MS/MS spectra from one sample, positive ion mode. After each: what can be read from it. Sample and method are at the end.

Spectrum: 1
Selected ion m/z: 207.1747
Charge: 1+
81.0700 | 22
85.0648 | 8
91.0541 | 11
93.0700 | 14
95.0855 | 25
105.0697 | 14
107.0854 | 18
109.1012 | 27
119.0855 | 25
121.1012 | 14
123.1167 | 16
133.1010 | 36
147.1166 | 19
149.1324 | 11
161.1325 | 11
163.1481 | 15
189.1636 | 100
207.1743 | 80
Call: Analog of b-Caryophyllene oxide (C=C1CCC2OC2(C)CCC2C1CC2(C)C); mass difference -14.0157, -CH2. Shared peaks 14, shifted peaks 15. Formula C14H22O, [M+H]+. Likely change: one CH2 fewer (demethylated form or lower homolog). RT = 4.6 min.
Peaks: 207.1743 C14H23O+ (precursor); 189.1636 C14H21+; 163.1481 C12H19+; 161.1325 C12H17+; 149.1324 C11H17+; 147.1166 C11H15+; 133.1010 C10H13+; 123.1167 C9H15+; 121.1012 C9H13+; 119.0855 C9H11+; 109.1012 C8H13+; 107.0854 C8H11+; 105.0697 C8H9+; 95.0855 C7H11+; 93.0700 C7H9+; 91.0541 C7H7+; 85.0648 C5H9O+; 81.0700 C6H9+

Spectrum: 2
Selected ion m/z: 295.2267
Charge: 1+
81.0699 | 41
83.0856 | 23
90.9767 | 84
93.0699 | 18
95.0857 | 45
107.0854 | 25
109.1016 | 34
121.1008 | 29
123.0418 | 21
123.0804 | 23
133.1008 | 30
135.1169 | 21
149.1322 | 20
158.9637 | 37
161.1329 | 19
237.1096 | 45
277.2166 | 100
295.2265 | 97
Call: Composition C18H31O3+; not identified further. (p = 0.99). RT = 5.0 min.
Peaks: 295.2265 C18H31O3+ (precursor); 277.2166 C18H29O2+; 161.1329 C12H17+; 149.1322 C11H17+; 135.1169 C10H15+; 133.1008 C10H13+; 123.0804 C8H11O+; 121.1008 C9H13+; 109.1016 C8H13+; 107.0854 C8H11+; 95.0857 C7H11+; 93.0699 C7H9+; 83.0856 C6H11+; 81.0699 C6H9+

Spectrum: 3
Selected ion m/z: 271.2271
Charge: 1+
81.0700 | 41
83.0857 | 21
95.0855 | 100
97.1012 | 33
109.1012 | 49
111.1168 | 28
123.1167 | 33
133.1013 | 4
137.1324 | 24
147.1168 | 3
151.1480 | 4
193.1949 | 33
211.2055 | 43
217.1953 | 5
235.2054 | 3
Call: C16H31O3+; most likely C16H30O3 as [M+H]+. No structure assigned. (p = 0.88). RT = 4.7 min.
Peaks: 217.1953 C16H25+; 211.2055 C14H27O+; 193.1949 C14H25+; 151.1480 C11H19+; 137.1324 C10H17+; 123.1167 C9H15+; 111.1168 C8H15+; 109.1012 C8H13+; 97.1012 C7H13+; 95.0855 C7H11+; 83.0857 C6H11+; 81.0700 C6H9+

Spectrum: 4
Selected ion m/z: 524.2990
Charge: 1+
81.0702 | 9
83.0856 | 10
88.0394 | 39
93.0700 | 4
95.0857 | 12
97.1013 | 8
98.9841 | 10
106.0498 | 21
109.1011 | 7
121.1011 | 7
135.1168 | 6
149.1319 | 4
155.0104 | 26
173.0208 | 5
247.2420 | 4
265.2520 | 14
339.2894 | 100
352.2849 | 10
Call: Tentative: LPS 18:1 (C24H46NO9P, [M+H]+). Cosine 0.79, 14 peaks. RT = 5.1 min.
Peaks: 352.2849 C21H38NO3+; 339.2894 C21H39O3+; 265.2520 C18H33O+; 173.0208 C3H10O6P+; 155.0104 C3H8O5P+; 121.1011 C9H13+; 109.1011 C8H13+; 106.0498 C3H8NO3+; 98.9841 H4O4P+; 93.0700 C7H9+; 88.0394 C3H6NO2+; 81.0702 C6H9+

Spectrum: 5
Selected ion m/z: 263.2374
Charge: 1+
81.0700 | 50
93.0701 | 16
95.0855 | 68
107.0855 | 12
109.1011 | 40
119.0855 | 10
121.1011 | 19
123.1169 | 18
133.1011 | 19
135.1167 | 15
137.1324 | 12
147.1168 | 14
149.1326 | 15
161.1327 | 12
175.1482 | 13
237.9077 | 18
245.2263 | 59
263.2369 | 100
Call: Composition C18H31O+; not identified further. (p = 1.00). RT = 4.5 min.
Peaks: 263.2369 C18H31O+ (precursor); 245.2263 C18H29+; 175.1482 C13H19+; 161.1327 C12H17+; 149.1326 C11H17+; 147.1168 C11H15+; 137.1324 C10H17+; 135.1167 C10H15+; 133.1011 C10H13+; 123.1169 C9H15+; 121.1011 C9H13+; 119.0855 C9H11+; 109.1011 C8H13+; 107.0855 C8H11+; 95.0855 C7H11+; 93.0701 C7H9+; 81.0700 C6H9+

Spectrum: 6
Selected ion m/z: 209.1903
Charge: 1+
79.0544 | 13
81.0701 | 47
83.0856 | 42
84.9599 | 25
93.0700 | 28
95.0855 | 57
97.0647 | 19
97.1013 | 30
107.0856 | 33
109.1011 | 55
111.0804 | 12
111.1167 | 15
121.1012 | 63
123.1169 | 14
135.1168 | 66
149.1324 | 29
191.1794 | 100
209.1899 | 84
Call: Composition C14H25O+; not identified further. (p = 1.00). RT = 5.0 min.
Peaks: 209.1899 C14H25O+ (precursor); 191.1794 C14H23+; 149.1324 C11H17+; 135.1168 C10H15+; 123.1169 C9H15+; 121.1012 C9H13+; 111.1167 C8H15+; 111.0804 C7H11O+; 109.1011 C8H13+; 107.0856 C8H11+; 97.1013 C7H13+; 97.0647 C6H9O+; 95.0855 C7H11+; 93.0700 C7H9+; 83.0856 C6H11+; 81.0701 C6H9+; 79.0544 C6H7+

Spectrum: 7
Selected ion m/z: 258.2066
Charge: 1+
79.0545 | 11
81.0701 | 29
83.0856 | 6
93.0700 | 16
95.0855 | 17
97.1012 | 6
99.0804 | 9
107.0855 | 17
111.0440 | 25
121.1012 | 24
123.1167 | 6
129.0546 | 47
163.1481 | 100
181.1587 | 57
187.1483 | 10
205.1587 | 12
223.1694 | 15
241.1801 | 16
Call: Composition C14H28NO3+; not identified further. (p = 1.00). RT = 5.0 min.
Peaks: 241.1801 C14H25O3+; 223.1694 C14H23O2+; 205.1587 C14H21O+; 187.1483 C14H19+; 181.1587 C12H21O+; 163.1481 C12H19+; 129.0546 C6H9O3+; 123.1167 C9H15+; 121.1012 C9H13+; 111.0440 C6H7O2+; 107.0855 C8H11+; 99.0804 C6H11O+; 97.1012 C7H13+; 95.0855 C7H11+; 93.0700 C7H9+; 83.0856 C6H11+; 81.0701 C6H9+; 79.0545 C6H7+

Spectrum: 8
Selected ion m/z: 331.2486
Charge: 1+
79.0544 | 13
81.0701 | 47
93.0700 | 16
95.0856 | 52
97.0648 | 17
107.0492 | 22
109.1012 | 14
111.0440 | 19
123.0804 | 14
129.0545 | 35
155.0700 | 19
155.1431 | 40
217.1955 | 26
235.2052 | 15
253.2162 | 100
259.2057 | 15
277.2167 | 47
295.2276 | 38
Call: C18H35O5+; most likely C18H34O5 as [M+H]+. No structure assigned. (p = 0.96). RT = 4.6 min.
Peaks: 295.2276 C18H31O3+; 277.2167 C18H29O2+; 259.2057 C18H27O+; 253.2162 C16H29O2+; 235.2052 C16H27O+; 217.1955 C16H25+; 155.1431 C10H19O+; 155.0700 C8H11O3+; 129.0545 C6H9O3+; 123.0804 C8H11O+; 111.0440 C6H7O2+; 109.1012 C8H13+; 107.0492 C7H7O+; 97.0648 C6H9O+; 95.0856 C7H11+; 93.0700 C7H9+; 81.0701 C6H9+; 79.0544 C6H7+

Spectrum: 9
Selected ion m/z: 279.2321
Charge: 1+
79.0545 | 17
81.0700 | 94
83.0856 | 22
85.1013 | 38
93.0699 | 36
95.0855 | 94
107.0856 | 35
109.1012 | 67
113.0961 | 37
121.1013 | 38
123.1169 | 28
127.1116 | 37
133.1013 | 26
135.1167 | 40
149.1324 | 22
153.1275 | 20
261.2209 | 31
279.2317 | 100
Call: Composition C18H31O2+; not identified further. Class: Fatty Acyls. (p = 1.00). RT = 4.5 min.
Peaks: 279.2317 C18H31O2+ (precursor); 261.2209 C18H29O+; 153.1275 C10H17O+; 149.1324 C11H17+; 135.1167 C10H15+; 133.1013 C10H13+; 127.1116 C8H15O+; 123.1169 C9H15+; 121.1013 C9H13+; 113.0961 C7H13O+; 109.1012 C8H13+; 107.0856 C8H11+; 95.0855 C7H11+; 93.0699 C7H9+; 85.1013 C6H13+; 83.0856 C6H11+; 81.0700 C6H9+; 79.0545 C6H7+

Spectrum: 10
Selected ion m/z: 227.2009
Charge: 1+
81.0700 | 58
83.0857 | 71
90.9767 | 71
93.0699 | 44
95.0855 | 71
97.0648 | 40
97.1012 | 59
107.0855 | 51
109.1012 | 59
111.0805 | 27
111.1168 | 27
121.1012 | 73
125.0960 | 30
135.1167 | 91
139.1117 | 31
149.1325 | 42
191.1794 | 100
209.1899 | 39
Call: C14H27O2+; most likely C14H26O2 as [M+H]+. No structure assigned. (p = 0.96). RT = 5.0 min.
Candidates, with the chance of each: delta-Tetradecalactone, CCCCCCCCCC1CCCC(=O)O1 as [M+H]+, p=25%; gamma-Tetradecalactone, CCCCCCCCCCC1CCC(=O)O1 as [M+H]+, p=7%; hydroxytetradecanoate, CCCCCCCCCCCC(O)CC(=O)O as [M+H-H2O]+, p=6%; none of these, p=62%
Peaks: 209.1899 C14H25O+; 191.1794 C14H23+; 149.1325 C11H17+; 139.1117 C9H15O+; 125.0960 C8H13O+; 121.1012 C9H13+; 111.1168 C8H15+; 111.0805 C7H11O+; 109.1012 C8H13+; 107.0855 C8H11+; 97.1012 C7H13+; 97.0648 C6H9O+; 95.0855 C7H11+; 93.0699 C7H9+; 83.0857 C6H11+; 81.0700 C6H9+

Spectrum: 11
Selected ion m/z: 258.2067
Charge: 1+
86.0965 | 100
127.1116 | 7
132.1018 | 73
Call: C14H28NO3+; most likely C14H27NO3 as [M+H]+. No structure assigned. (p = 1.00). RT = 4.6 min.
Candidates for C14H27NO3 [M+H]+, with the chance of each: Leu-C8:0, CCCCCCCC(=O)NC(CC(C)C)C(=O)O, p=14%; 3-methyl-2-(octanoylamino)pentanoic acid, CCCCCCCC(=O)NC(C(=O)O)C(C)CC (in silico), p=6%; none of these, p=80%
Peaks: 132.1018 C6H14NO2+; 127.1116 C8H15O+; 86.0965 C5H12N+

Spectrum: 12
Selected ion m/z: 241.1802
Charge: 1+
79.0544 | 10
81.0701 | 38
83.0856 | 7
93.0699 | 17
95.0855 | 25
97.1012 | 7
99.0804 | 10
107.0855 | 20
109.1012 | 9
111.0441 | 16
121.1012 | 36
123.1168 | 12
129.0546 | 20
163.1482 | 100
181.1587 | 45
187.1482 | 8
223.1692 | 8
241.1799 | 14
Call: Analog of FA 12:1;O; mass difference +26.0157, +C2H2. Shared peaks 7, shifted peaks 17. Ion C14H25O3+, neutral C14H24O3. Suggests C2H2 more (two carbons and a double bond). The link is tentative. Possibly an in-source product of scan 7. RT = 5.0 min.
Peaks: 241.1799 C14H25O3+ (precursor); 223.1692 C14H23O2+; 187.1482 C14H19+; 181.1587 C12H21O+; 163.1482 C12H19+; 123.1168 C9H15+; 121.1012 C9H13+; 109.1012 C8H13+; 107.0855 C8H11+; 99.0804 C6H11O+; 97.1012 C7H13+; 95.0855 C7H11+; 93.0699 C7H9+; 83.0856 C6H11+; 81.0701 C6H9+; 79.0544 C6H7+

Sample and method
Species: Pseudomonas psychrophila
Mass spectrometer: Q Exactive
Preparation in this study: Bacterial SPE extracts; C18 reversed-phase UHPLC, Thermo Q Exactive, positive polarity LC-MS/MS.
Run details: method: C18 RP, positive, Q Exactive
Data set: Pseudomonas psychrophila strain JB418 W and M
